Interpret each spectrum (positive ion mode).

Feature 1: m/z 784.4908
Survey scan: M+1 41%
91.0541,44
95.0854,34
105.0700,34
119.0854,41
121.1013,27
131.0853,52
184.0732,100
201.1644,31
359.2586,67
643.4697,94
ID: The ion is C45H71NO8P+. Class: Glycerophospholipids. It comes off at 6.9 min. CE 30.
Annotated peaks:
643.4697 C43H63O4+
201.1644 C15H21+
184.0732 C5H15NO4P+
131.0853 C10H11+
121.1013 C9H13+
119.0854 C9H11+
105.0700 C8H9+
95.0854 C7H11+
91.0541 C7H7+

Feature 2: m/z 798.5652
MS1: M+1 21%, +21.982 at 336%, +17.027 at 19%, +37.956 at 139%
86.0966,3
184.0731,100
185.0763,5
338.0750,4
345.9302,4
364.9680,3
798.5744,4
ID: [M+H]+ of PC 36:4;O, C44H80NO9P. It comes off at 6.8 min. CE 30.
Annotated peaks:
184.0731 C5H15NO4P+

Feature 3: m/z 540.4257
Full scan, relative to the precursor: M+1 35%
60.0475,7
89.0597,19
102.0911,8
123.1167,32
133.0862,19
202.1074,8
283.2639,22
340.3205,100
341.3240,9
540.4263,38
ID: Likely formula C31H57NO6 ([M+H]+, ion C31H58NO6+). It comes off at 6.8 min. CE 30.
Ranked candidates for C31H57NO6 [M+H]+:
CCCCCCCCCCCCCCCC(=O)OCCN1C(C)(C)CC(OC(=O)CCC(=O)O)CC1(C)C (in silico): 0.23
other: 0.77
Annotated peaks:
540.4263 C31H58NO6+ precursor
340.3205 C21H42NO2+
202.1074 C9H16NO4+
123.1167 C9H15+
102.0911 C5H12NO+

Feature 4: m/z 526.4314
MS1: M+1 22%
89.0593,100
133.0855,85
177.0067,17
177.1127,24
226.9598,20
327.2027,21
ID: Likely formula C27H56O8 ([M+NH4]+, ion C27H60NO8+). Class: Organooxygen compounds. It comes off at 6.9 min. CE 30.
Ranked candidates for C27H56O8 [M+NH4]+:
CCCCCCCCCCCCCOCCOCCOCCOCCOCCOCCOCCO: 0.19
CCCCCCCCCCCC(C)OCCOCCOCCOCCOCCOCCOCCO (in silico): 0.10
other: 0.71

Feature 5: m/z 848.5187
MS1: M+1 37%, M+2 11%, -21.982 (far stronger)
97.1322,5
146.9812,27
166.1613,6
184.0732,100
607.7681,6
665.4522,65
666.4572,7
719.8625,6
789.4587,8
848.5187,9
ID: The ion is C48H76NNaO8P+. Class: Glycerophospholipids. It comes off at 6.9 min. CE 30.
Annotated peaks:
848.5187 C48H76NNaO8P+ precursor
146.9812 C2H5NaO4P+

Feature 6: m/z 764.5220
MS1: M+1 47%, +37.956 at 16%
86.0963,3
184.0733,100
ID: The ion is C43H75NO8P+. Class: Glycerophospholipids. It comes off at 6.8 min. CE 30.
Annotated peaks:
184.0733 C5H15NO4P+

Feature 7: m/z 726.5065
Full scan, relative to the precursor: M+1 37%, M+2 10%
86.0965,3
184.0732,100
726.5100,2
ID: Level 3: PC 32:4 | C40H72NO8P | [M+H]+. It comes off at 6.9 min. CE 30.
Annotated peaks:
726.5100 C40H73NO8P+ precursor
184.0732 C5H15NO4P+

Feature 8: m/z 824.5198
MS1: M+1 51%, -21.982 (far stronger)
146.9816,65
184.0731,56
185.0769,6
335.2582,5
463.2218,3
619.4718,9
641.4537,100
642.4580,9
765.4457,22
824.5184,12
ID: Likely formula C46H76NO8P ([M+Na]+, ion C46H76NNaO8P+). Class: Glycerophospholipids. It comes off at 6.8 min. CE 30.
Annotated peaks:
824.5184 C46H76NNaO8P+ precursor
765.4457 C43H67NaO8P+
619.4718 C41H63O4+
335.2582 C21H35O3+
146.9816 C2H5NaO4P+

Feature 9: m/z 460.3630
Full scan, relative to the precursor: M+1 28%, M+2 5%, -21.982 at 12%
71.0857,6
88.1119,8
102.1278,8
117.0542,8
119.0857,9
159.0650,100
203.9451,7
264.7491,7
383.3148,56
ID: The ion is C25H50NO6+. Class: Glycerolipids. It comes off at 6.9 min. CE 30.
Annotated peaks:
383.3148 C23H43O4+
159.0650 C7H11O4+
119.0857 C9H11+
117.0542 C5H9O3+
71.0857 C5H11+

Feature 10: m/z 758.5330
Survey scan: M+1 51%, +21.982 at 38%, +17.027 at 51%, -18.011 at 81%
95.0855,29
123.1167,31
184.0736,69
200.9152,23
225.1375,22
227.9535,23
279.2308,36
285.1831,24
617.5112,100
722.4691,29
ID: The ion is C41H77NO9P+. Class: Glycerophospholipids. It comes off at 6.9 min. CE 30.
Annotated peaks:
617.5112 C39H69O5+
279.2308 C18H31O2+
227.9535 C3H3NO9P+
184.0736 C5H15NO4P+
123.1167 C9H15+
95.0855 C7H11+

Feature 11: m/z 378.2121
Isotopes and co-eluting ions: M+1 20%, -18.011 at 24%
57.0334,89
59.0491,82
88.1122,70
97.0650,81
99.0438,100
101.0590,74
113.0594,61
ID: The ion is C17H32NO8+. It comes off at 6.8 min. CE 30.
Annotated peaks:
113.0594 C6H9O2+
101.0590 C5H9O2+
99.0438 C5H7O2+
97.0650 C6H9O+
59.0491 C3H7O+
57.0334 C3H5O+

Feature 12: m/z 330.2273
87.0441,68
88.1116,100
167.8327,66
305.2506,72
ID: The ion is C17H32NO5+. It comes off at 6.8 min. CE 30.
Annotated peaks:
88.1116 C5H14N+
87.0441 C4H7O2+

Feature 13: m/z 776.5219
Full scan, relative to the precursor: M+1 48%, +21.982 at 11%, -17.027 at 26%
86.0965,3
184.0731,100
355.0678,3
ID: phosphatidylcholine; PC 36:7; C44H74NO8P; [M+H]+. It comes off at 6.8 min. CE 30.
Annotated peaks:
184.0731 C5H15NO4P+

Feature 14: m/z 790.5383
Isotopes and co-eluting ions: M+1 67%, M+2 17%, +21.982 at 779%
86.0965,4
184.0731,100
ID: The ion is C45H77NO8P+. Class: Glycerophospholipids. It comes off at 6.9 min. CE 30.
Annotated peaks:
184.0731 C5H15NO4P+

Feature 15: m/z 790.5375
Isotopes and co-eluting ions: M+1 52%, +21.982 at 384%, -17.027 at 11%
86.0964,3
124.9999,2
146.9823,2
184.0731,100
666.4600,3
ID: Ion formula probably C45H77NO8P+. It comes off at 6.8 min. CE 30.
Annotated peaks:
184.0731 C5H15NO4P+

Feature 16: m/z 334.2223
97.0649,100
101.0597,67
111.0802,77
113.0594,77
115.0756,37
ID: The ion is C16H32NO6+. It comes off at 6.8 min. CE 30.
Ranked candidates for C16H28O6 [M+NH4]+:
CCCCOC1C(C2COC(C)(C)O2)OC2OC(C)(C)OC21: 0.18
other: 0.82
Annotated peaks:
115.0756 C6H11O2+
113.0594 C6H9O2+
111.0802 C7H11O+
101.0597 C5H9O2+
97.0649 C6H9O+

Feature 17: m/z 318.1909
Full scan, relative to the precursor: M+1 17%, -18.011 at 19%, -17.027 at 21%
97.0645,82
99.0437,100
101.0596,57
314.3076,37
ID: The ion is C15H28NO6+. It comes off at 6.9 min. CE 30.
Annotated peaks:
101.0596 C5H9O2+
99.0437 C5H7O2+
97.0645 C6H9O+

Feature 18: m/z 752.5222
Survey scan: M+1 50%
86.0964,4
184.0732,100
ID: Likely formula C42H74NO8P ([M+H]+, ion C42H75NO8P+). Class: Glycerophospholipids. It comes off at 6.8 min. CE 30.
Annotated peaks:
184.0732 C5H15NO4P+

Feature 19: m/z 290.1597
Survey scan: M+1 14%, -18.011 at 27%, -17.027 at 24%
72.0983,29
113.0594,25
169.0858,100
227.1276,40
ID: The ion is C13H24NO6+. It comes off at 6.8 min. CE 30.
Annotated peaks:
227.1276 C12H19O4+
169.0858 C9H13O3+
113.0594 C6H9O2+

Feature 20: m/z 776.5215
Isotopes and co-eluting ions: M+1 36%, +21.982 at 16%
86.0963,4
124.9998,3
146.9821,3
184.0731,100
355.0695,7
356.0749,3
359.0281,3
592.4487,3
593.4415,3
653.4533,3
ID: [M+H]+ of PC 36:7, C44H74NO8P. It comes off at 6.9 min. CE 30.
Annotated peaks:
184.0731 C5H15NO4P+
86.0963 C5H12N+

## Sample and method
Source: Caenorhabditis elegans
Instrument: Thermo Orbitrap ID-X Tribrid
Material: whole worms (day 1 adults)
Time: day 1 adult
Genotype: wild type
Medium: NGM plates with OP50, 51 mM NaCl
Method: positive mode lipidomics, C18
This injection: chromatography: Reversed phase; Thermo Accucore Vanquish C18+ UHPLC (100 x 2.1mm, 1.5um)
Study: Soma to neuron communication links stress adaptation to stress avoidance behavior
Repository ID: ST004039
